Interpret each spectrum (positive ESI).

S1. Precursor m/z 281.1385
281.1382 | 1.00 "precursor"
221.1172 | 0.83 "C13H17O3+ (loss of C2H4O2)"
263.1280 | 0.80 "C15H19O4+ (loss of H2O)"
203.1066 | 0.76 "C13H15O2+ (loss of C2H6O3)"
235.1329 | 0.60 "C14H19O3+ (loss of CH2O2)"
177.0912 | 0.57 "C11H13O2+ (loss of C4H8O3)"
217.1225 | 0.51 "C14H17O2+ (loss of CH2O2 + H2O)"
153.0912 | 0.50 "C9H13O2+ (loss of C6H8O3)"
175.1119 | 0.46 "C12H15O+ (loss of C3H6O4)"
107.0855 | 0.39 "C8H11+ (loss of C7H10O5)"
245.1169 | 0.36 "C15H17O3+ (loss of 2 H2O)"
161.0961 | 0.34 "C11H13O+ (loss of C4H8O4)"
205.0858 | 0.30 "C12H13O3+ (loss of C3H8O2)"
223.0967 | 0.29 "C12H15O4+ (loss of C3H6O)"
135.0805 | 0.28 "C9H11O+ (loss of C6H10O4)"
189.1274 | 0.27 "C13H17O+ (loss of C2H4O4)"
131.0858 | 0.27 "C10H11+ (loss of C5H10O5)"
109.1013 | 0.27 "C8H13+ (loss of C7H8O5)"
181.0862 | 0.26 "C10H13O3+ (loss of C5H8O2)"
137.0961 | 0.26 "C9H13O+ (loss of C6H8O4)"
133.1011 | 0.26
125.0961 | 0.25 "C8H13O+ (loss of C7H8O4)"
263.1639 | 0.25
151.0755 | 0.24 "C9H11O2+ (loss of C6H10O3)"
119.0856 | 0.24 "C9H11+ (loss of C6H10O5)"
157.1013 | 0.24 "C12H13+ (loss of C3H8O5)"
95.0856 | 0.23 "C7H11+ (loss of C8H10O5)"
163.0757 | 0.22 "C10H11O2+ (loss of C5H10O3)"
159.1168 | 0.21 "C12H15+ (loss of C3H6O5)"
109.0649 | 0.21 "C7H9O+ (loss of C8H12O4)"
105.0699 | 0.20 "C8H9+ (loss of C7H12O5)"
179.0704 | 0.20 "C10H11O3+ (loss of C5H10O2)"
179.1068 | 0.20 "C11H15O2+ (loss of C4H6O3)"
93.0699 | 0.20 "C7H9+ (loss of C8H12O5)"
121.1010 | 0.19
245.1533 | 0.19
Assignment: Likely formula C15H20O5 ([M+H]+, ion C15H21O5+). RT = 348 s

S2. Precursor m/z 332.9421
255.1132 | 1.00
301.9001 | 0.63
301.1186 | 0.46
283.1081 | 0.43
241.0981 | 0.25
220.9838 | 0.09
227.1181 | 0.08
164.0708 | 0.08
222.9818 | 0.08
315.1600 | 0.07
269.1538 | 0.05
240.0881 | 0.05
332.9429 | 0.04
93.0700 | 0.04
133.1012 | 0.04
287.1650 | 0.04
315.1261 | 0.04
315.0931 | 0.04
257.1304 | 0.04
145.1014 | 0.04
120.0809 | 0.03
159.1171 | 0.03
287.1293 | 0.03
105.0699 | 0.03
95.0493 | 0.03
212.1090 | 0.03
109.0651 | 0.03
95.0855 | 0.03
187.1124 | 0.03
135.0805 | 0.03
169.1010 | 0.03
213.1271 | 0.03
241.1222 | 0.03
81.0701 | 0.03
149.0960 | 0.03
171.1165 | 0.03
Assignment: No confident match or formula. RT = 350 s

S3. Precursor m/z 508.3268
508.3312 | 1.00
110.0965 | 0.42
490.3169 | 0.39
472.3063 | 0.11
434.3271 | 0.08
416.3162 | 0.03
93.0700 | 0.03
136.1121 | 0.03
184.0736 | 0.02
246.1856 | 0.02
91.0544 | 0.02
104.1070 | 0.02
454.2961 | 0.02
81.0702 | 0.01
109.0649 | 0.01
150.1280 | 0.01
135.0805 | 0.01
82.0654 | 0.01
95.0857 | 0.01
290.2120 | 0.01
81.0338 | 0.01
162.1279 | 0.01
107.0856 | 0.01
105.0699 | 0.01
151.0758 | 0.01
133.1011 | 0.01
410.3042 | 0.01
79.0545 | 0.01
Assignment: Not annotated. RT = 353 s

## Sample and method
Source given for the study: Ocean Environmental Samples
Instrument: Q Exactive
Method: Q Exactive
Setting: ocean, CCE P2107 cruise
Dataset: 220420 CCEP2107JA EnvMetabOrbi
Keywords: Ocean
